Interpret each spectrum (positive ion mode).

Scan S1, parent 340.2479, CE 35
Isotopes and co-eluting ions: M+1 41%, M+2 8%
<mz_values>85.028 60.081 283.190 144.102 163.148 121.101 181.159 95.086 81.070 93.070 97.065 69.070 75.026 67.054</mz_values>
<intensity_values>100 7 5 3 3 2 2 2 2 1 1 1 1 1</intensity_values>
<label>"C4H5O2+" "C3H10N+" "C16H27O4+" "" "" "" "" "" "" "" "" "" "" ""</label>
Call: Ion formula C19H34NO4+; adduct and structure open. Likely class: Fatty Acyls. RT = 10.1 min

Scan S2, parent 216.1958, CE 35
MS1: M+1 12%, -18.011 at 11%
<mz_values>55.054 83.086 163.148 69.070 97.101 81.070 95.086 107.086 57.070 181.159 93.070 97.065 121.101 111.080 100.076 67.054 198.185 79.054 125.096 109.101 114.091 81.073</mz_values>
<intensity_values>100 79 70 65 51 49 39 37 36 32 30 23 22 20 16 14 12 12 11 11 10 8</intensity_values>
<label>"C4H7+" "C6H11+" "C12H19+" "C5H9+" "C7H13+" "C6H9+" "C7H11+" "C8H11+" "C4H9+" "C12H21O+" "C7H9+" "C6H9O+" "C9H13+" "C7H11O+" "C5H10NO+" "C5H7+" "C12H24NO+" "C6H7+" "" "C8H13+" "C6H12NO+" ""</label>
Call: Ion formula C12H26NO2+; adduct and structure open. RT = 10.1 min

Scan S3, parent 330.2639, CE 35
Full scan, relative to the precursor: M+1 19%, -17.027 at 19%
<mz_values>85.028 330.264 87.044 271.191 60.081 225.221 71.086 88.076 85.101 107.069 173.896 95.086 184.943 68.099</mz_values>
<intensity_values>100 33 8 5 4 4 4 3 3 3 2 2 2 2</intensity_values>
<label>"C4H5O2+" "precursor" "C4H7O2+" "C15H27O4+" "C3H10N+" "" "" "" "" "" "" "" "" ""</label>
Call: Fragments are those of a acylcarnitine. Mass fits CAR 11:0, C18H35NO4, as [M+H]+. RT = 10.2 min

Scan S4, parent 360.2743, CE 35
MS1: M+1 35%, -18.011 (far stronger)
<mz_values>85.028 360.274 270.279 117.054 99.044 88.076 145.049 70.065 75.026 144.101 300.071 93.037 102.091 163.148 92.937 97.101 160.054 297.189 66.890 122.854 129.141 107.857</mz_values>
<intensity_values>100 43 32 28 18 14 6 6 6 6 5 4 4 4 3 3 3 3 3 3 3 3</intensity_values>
<label>"C4H5O2+" "precursor" "C17H36NO+" "C5H9O3+" "C5H7O2+" "C4H10NO+" "C6H9O4+" "C4H8N+" "" "C7H14NO2+" "" "" "C5H12NO+" "" "" "" "" "" "" "" "" ""</label>
Call: Level 3: CAR 12:0;O | C19H37NO5 | [M+H]+. RT = 10.2 min

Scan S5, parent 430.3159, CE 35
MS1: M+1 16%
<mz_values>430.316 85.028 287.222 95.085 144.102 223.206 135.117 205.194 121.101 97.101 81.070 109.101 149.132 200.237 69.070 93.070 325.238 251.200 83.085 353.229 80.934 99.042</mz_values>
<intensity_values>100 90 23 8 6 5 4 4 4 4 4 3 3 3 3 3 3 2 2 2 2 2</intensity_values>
<label>"precursor" "C4H5O2+" "C16H31O4+" "C7H11+" "C7H14NO2+" "C15H27O+" "C10H15+" "C15H25+" "C9H13+" "C7H13+" "C6H9+" "" "" "" "" "" "" "" "" "" "" ""</label>
Call: acylcarnitine; CAR 16:1;O2; C23H43NO6; [M+H]+. RT = 10.2 min

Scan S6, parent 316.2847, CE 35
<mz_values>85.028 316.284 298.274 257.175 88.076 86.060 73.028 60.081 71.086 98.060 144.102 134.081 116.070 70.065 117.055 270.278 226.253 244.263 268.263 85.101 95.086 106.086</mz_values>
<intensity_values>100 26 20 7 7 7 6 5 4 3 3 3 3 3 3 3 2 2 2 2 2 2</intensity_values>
<label>"C4H5O2+" "precursor" "C18H36NO2+" "" "C4H10NO+" "C4H8NO+" "C3H5O2+" "C3H10N+" "C5H11+" "" "" "" "" "" "" "" "" "" "" "" "" ""</label>
Call: Ion formula C18H38NO3+; adduct and structure open. Another ion of the same compound would help confirm this. RT = 10.2 min

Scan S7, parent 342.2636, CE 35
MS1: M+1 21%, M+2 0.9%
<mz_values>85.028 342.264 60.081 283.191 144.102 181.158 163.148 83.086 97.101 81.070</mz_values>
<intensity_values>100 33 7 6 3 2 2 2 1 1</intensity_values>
<label>"C4H5O2+" "precursor" "C3H10N+" "C16H27O4+" "" "" "" "" "" ""</label>
Call: CAR 12:1, C19H35NO4, [M+H]+; acylcarnitine by its class-specific fragments. Double-bond position and branching are not determined. RT = 10.2 min

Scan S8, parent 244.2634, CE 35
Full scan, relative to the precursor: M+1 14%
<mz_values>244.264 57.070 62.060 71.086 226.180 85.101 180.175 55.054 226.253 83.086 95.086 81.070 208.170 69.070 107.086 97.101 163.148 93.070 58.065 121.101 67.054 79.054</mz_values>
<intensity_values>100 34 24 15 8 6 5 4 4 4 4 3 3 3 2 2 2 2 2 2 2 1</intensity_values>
<label>"precursor" "C4H9+" "C2H8NO+" "C5H11+" "" "C6H13+" "" "C4H7+" "C15H32N+" "C6H11+" "C7H11+" "C6H9+" "" "C5H9+" "" "C7H13+" "" "" "C3H8N+" "" "C5H7+" ""</label>
Call: C15H34NO+; most likely C15H33NO as [M+H]+. No structure assigned. RT = 10.2 min.
Candidates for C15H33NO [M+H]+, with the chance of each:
- 23% 2-(tridecan-2-ylamino)ethanol, CCCCCCCCCCCC(C)NCCO
- 77% something else

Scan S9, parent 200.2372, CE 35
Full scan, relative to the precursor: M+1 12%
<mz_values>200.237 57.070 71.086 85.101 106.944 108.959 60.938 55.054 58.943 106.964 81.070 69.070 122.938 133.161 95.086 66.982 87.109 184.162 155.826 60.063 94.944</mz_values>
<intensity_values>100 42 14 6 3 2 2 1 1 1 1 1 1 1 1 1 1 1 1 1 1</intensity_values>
<label>"precursor" "C4H9+" "C5H11+" "C6H13+" "" "" "" "" "" "" "" "" "" "" "" "" "" "" "" "" ""</label>
Call: Ion formula C13H30N+; adduct and structure open. Likely class: Organonitrogen compounds. RT = 10.2 min

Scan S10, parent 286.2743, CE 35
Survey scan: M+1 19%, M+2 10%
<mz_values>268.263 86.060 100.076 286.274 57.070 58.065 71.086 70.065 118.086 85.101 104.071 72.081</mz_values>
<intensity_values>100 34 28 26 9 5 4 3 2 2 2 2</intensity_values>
<label>"C17H34NO+" "C4H8NO+" "C5H10NO+" "precursor" "C4H9+" "C3H8N+" "C5H11+" "" "" "" "" ""</label>
Call: C17H36NO2+; most likely C17H35NO2 as [M+H]+. No structure assigned. RT = 10.2 min

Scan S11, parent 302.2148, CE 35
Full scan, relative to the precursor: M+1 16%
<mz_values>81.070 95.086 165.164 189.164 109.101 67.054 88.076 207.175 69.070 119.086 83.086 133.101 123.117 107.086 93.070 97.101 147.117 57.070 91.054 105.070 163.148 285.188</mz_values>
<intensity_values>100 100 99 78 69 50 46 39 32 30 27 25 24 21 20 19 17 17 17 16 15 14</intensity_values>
<label>"C6H9+" "C7H11+" "C12H21+" "C14H21+" "C8H13+" "C5H7+" "C4H10NO+" "C14H23O+" "C5H9+" "C9H11+" "C6H11+" "C10H13+" "C9H15+" "C8H11+" "C7H9+" "C7H13+" "C11H15+" "C4H9+" "C7H7+" "C8H9+" "C12H19+" "C16H29O2S+"</label>
Call: Tentative composition C16H32NO2S+. RT = 10.2 min

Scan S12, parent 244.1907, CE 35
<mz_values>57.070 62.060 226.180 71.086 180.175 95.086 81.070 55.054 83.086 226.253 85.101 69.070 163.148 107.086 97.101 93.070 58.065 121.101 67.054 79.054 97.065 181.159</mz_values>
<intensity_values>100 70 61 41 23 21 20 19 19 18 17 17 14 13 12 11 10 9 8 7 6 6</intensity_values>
<label>"C4H9+" "C2H8NO+" "C13H24NO2+" "C5H11+" "C12H22N+" "C7H11+" "C6H9+" "C4H7+" "C6H11+" "" "C6H13+" "C5H9+" "C12H19+" "C8H11+" "C7H13+" "C7H9+" "C3H8N+" "C9H13+" "C5H7+" "C6H7+" "C6H9O+" "C12H21O+"</label>
Call: C13H26NO3+; most likely C13H25NO3 as [M+H]+. No structure assigned. RT = 10.2 min

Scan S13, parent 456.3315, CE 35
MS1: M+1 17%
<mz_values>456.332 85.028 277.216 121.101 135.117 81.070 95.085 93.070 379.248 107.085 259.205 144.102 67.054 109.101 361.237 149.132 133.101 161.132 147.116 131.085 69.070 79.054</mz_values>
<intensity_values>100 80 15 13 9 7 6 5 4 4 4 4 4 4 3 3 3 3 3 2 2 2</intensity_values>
<label>"precursor" "C4H5O2+" "C18H29O2+" "C9H13+" "C10H15+" "C6H9+" "C7H11+" "C7H9+" "C22H35O5+" "C8H11+" "" "C7H14NO2+" "C5H7+" "C8H13+" "C22H33O4+" "C11H17+" "" "" "" "" "" ""</label>
Call: [M+H]+ of CAR 18:2;O2, C25H45NO6 (rule-based lipid annotation). The places of the oxygens and of any double bond are not determined. RT = 10.2 min

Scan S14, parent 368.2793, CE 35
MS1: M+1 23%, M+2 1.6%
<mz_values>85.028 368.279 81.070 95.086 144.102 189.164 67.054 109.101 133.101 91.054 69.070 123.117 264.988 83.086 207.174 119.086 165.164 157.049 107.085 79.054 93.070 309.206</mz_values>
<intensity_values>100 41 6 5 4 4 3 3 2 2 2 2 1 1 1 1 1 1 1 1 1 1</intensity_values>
<label>"C4H5O2+" "precursor" "C6H9+" "C7H11+" "" "" "" "" "" "" "" "" "" "" "" "" "" "" "" "" "" ""</label>
Call: [M+H]+ of CAR 14:2, C21H37NO4 (rule-based lipid annotation). Double-bond position and branching are not determined. RT = 10.2 min

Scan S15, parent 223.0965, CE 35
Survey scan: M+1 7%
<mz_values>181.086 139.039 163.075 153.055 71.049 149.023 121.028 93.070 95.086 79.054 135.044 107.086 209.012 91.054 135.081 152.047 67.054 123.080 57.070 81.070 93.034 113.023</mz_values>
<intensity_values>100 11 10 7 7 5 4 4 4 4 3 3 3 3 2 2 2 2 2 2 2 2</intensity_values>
<label>"C10H13O3+" "C7H7O3+" "C10H11O2+" "C8H9O3+" "C4H7O+" "C8H5O3+" "C7H5O2+" "C7H9+" "" "" "" "" "" "" "" "" "" "" "" "" "" ""</label>
Call: Ion formula C12H15O4+; adduct and structure open. Likely class: Fatty Acyls. RT = 10.3 min

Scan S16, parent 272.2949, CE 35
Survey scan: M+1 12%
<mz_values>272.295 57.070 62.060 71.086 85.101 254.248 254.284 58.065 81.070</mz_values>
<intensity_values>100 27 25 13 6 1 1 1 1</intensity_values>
<label>"precursor" "C4H9+" "C2H8NO+" "C5H11+" "C6H13+" "" "C17H36N+" "" ""</label>
Call: C17H38NO+; most likely C17H37NO as [M+H]+. No structure assigned. RT = 10.3 min.
Candidates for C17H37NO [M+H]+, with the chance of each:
- 12% CCCCCCCCCCCCCC(C)NCCO (in silico)
- 10% 2-pentadecoxyethanamine, CCCCCCCCCCCCCCCOCCN
- 78% something else

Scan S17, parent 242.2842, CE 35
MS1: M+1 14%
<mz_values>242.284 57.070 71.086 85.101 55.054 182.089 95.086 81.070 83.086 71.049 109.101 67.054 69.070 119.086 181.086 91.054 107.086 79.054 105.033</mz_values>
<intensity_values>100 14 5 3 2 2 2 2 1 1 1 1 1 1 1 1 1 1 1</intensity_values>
<label>"precursor" "C4H9+" "C5H11+" "C6H13+" "C4H7+" "" "" "" "C6H11+" "" "" "" "C5H9+" "" "" "" "" "" ""</label>
Call: Ion formula C16H36N+; adduct and structure open. Likely class: Organonitrogen compounds. RT = 10.3 min

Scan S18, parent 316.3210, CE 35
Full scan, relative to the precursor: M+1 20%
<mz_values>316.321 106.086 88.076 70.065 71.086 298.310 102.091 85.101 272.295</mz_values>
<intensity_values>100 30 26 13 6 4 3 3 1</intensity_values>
<label>"precursor" "C4H12NO2+" "C4H10NO+" "C4H8N+" "C5H11+" "C19H40NO+" "C5H12NO+" "C6H13+" "C17H38NO+"</label>
Call: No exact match. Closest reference: 2,2'-(Tetradecylimino)diethanol, CCCCCCCCCCCCCCN(CCO)CCO ([M+H]+ 302.3054), shifted by +14.0157 (+CH2). Formula C19H41NO2, [M+H]+. Suggests one more CH2 (methylated form or homolog). The scaffold is a hypothesis. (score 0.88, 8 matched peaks). RT = 10.3 min

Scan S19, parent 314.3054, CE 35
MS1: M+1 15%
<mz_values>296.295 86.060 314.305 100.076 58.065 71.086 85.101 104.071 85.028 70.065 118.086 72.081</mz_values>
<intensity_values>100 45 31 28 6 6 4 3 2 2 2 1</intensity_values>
<label>"C19H38NO+" "C4H8NO+" "precursor" "C5H10NO+" "C3H8N+" "C5H11+" "" "" "" "" "" ""</label>
Call: C19H40NO2+; most likely C19H39NO2 as [M+H]+. No structure assigned. RT = 10.3 min

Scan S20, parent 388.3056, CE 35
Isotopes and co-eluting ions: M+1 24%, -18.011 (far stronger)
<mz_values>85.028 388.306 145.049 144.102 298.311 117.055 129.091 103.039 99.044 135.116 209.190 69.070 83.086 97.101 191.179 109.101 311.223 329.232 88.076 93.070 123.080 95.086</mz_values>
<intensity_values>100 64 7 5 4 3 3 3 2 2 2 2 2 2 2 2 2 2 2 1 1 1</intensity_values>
<label>"C4H5O2+" "precursor" "C6H9O4+" "C7H14NO2+" "C19H40NO+" "" "" "" "" "" "" "" "" "" "" "" "" "" "" "" "" ""</label>
Call: CAR 14:0;O, C21H41NO5, [M+H]+; acylcarnitine by its class-specific fragments. RT = 10.3 min

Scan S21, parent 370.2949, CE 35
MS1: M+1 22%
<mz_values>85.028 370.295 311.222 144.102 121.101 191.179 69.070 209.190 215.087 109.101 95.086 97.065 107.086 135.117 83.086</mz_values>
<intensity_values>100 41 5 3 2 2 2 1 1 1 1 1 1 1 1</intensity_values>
<label>"C4H5O2+" "precursor" "C18H31O4+" "" "" "" "" "" "" "" "" "" "" "" ""</label>
Call: [M+H]+ of CAR 14:1, C21H39NO4 (rule-based lipid annotation). RT = 10.3 min

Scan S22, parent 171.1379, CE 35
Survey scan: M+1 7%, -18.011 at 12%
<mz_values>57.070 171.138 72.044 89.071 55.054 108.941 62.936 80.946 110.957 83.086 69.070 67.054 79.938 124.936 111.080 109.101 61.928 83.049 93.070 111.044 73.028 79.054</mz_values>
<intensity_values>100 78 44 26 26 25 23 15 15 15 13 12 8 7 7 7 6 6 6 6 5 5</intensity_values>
<label>"C4H9+" "precursor" "" "" "C4H7+" "" "" "" "" "C6H11+" "C5H9+" "C5H7+" "" "" "C7H11O+" "C8H13+" "" "C5H7O+" "C7H9+" "" "C3H5O2+" "C6H7+"</label>
Call: C10H19O2+; most likely C10H18O2 as [M+H]+. No structure assigned. RT = 10.4 min

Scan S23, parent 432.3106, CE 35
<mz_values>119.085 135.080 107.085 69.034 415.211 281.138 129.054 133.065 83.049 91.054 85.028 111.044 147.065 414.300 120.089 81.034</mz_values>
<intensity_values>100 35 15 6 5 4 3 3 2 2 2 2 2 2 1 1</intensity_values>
<label>"C9H11+" "C9H11O+" "C8H11+" "C4H5O+" "" "" "" "" "" "" "" "" "" "" "" ""</label>
Call: Ion formula C26H42NO4+; adduct and structure open. Likely class: Steroids and steroid derivatives. RT = 10.4 min

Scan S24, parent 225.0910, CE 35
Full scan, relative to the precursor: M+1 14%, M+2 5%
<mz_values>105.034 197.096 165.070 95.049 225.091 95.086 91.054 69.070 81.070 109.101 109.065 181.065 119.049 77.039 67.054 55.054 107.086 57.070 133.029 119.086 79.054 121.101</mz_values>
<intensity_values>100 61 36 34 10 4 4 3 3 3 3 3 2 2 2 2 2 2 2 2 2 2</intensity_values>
<label>"C7H5O+" "C14H13O+" "C13H9+" "C6H7O+" "precursor" "" "C7H7+" "" "" "" "" "" "" "" "" "" "" "" "" "" "" ""</label>
Call: Ion formula C15H13O2+; adduct and structure open. RT = 10.4 min

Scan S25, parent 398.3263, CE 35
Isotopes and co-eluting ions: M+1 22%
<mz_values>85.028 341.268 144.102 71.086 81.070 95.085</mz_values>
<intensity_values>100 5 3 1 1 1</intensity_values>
<label>"C4H5O2+" "C20H37O4+" "" "" "" ""</label>
Call: Ion formula C23H44NO4+; adduct and structure open. Likely class: Fatty Acyls. RT = 10.4 min

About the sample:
Mass spectrometer: Thermo Orbitrap ID-X tribrid
Run details: run type: pooled QC; material: Blood (plasma); chromatography: Reversed phase; Thermo Accucore C18 (100 2.1mm, 2.6um)
Project: Metabolomics of COVID patients
Accession: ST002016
